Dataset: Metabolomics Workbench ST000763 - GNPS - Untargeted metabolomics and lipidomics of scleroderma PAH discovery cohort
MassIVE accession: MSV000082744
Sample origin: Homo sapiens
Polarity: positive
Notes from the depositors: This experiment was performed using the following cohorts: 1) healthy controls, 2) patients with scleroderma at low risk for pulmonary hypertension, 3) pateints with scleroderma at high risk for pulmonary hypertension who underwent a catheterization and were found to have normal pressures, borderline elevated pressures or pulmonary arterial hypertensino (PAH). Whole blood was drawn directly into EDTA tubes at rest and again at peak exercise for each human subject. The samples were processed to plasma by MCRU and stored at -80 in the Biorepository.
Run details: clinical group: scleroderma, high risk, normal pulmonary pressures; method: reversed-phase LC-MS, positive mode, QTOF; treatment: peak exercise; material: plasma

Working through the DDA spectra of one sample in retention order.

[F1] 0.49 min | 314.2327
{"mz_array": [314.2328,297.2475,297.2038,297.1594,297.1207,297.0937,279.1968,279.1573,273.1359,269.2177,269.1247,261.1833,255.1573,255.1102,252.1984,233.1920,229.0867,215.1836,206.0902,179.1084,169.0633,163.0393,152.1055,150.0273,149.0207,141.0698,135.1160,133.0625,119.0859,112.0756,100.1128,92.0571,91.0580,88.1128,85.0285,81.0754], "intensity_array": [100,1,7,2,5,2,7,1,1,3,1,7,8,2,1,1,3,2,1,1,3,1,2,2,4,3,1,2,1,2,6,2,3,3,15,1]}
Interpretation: Level 3: CAR 10:1 | C17H31NO4 | [M+H]+. Double-bond position and branching are not determined.
Fragment ions: 85.0285 = C4H5O2+; 88.1128 = C5H14N+; 100.1128 = C6H14N+; 112.0756 = C6H10NO+; 119.0859 = C9H11+; 135.1160 = C10H15+; 141.0698 = C11H9+; 255.1573 = C14H23O4+; 261.1833 = C17H25O2+; 279.1968 = C17H27O3+; 297.2038 = C17H29O4+; 314.2328 = C17H32NO4+ precursor

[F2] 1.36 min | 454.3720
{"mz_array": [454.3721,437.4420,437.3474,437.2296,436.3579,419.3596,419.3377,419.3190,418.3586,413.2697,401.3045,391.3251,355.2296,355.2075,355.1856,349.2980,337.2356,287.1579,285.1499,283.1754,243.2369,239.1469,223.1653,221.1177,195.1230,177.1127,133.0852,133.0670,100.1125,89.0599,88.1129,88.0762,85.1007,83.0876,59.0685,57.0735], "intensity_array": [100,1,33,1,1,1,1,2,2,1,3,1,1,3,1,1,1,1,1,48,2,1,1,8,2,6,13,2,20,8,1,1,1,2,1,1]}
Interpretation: The ion is C23H52NO7+.
Fragment ions: 89.0599 = C4H9O2+; 133.0852 = C6H13O3+; 177.1127 = C8H17O4+; 195.1230 = C8H19O5+; 283.1754 = C12H27O7+; 437.3474 = C23H49O7+; 454.3721 = C23H52NO7+ precursor

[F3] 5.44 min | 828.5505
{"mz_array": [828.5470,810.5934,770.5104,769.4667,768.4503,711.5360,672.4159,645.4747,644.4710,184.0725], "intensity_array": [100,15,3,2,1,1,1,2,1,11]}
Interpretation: Level 3: PC 40:9 | C48H78NO8P | [M+H]+. Sum composition; the individual chains are not resolved.
Fragment ions: 184.0725 = C5H15NO4P+; 770.5104 = C45H73NO7P+; 828.5470 = C48H79NO8P+ precursor

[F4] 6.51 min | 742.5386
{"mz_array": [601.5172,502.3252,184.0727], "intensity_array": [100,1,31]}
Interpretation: The ion is C41H77NO8P+.
Fragment ions: 184.0727 = C5H15NO4P+; 601.5172 = C39H69O4+

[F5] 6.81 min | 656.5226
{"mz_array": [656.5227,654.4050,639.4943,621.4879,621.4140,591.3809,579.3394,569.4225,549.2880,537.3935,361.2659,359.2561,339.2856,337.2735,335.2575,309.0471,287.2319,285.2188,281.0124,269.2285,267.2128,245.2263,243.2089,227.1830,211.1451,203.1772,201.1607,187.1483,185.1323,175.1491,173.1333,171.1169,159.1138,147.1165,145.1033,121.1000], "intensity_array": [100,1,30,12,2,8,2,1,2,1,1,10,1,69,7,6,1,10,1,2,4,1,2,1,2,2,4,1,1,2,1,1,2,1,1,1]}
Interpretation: DG 18:2_20:5, C41H66O5, [M+NH4]+; diacylglycerol by its class-specific fragments. Double-bond positions are not determined.
Fragment ions: 335.2575 = C21H35O3+; 337.2735 = C21H37O3+; 359.2561 = C23H35O3+; 621.4879 = C41H65O4+; 639.4943 = C41H67O5+; 656.5227 = C41H70NO5+ precursor
